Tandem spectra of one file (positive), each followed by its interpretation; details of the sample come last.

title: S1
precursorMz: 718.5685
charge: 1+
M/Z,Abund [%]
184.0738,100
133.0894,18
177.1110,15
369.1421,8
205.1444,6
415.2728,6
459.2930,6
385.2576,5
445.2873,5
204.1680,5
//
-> Lipid: PC O-32:1 (C40H80NO7P, [M+H]+). tR 9.0 min.
Peaks: 205.1444: C10H21O4+; 184.0738: C5H15NO4P+; 133.0894: C9H11N+•

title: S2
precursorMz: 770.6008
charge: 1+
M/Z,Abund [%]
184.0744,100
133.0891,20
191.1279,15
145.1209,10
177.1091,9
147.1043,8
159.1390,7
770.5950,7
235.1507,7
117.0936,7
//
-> Level 3: PC O-36:3 | C44H84NO7P | [M+H]+. tR 9.2 min.
Peaks: 191.1279: C9H19O4+; 184.0744: C5H15NO4P+; 159.1390: C9H19O2+; 133.0891: C9H11N+•

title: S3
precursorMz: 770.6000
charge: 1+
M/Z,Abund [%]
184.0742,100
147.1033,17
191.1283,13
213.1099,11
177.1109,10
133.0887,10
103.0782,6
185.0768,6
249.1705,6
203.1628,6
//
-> Level 3: PC O-36:3 | C44H84NO7P | [M+H]+. tR 9.3 min.
Peaks: 191.1283: C9H19O4+; 184.0742: C5H15NO4P+; 147.1033: C10H13N+•

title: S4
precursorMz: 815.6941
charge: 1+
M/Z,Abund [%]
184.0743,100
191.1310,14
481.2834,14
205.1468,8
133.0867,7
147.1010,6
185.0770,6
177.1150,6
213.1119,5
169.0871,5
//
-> sphingomyelin; SM 42:1;O2; C47H95N2O6P; [M+H]+. tR 9.7 min.
Peaks: 184.0743: C5H15NO4P+; 169.0871: C9H13O3+; 147.1010: C7H15O3+

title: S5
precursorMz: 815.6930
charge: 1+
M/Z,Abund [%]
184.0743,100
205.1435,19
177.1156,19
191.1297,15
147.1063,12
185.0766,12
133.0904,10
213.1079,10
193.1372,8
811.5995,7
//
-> Fragments are those of a sphingomyelin. Mass fits SM 42:1;O2, C47H95N2O6P, as [M+H]+. tR 9.7 min.
Peaks: 184.0743: C5H15NO4P+

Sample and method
Source: Mus musculus
Mass spectrometer: maXis 4G
Preparation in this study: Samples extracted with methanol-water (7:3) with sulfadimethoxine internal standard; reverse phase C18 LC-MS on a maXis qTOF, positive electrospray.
Sample metadata: treatment: vehicle; extract: methanol-water (7:3); material: feces; time: time point 1
Study: Bile acids gavage experiment
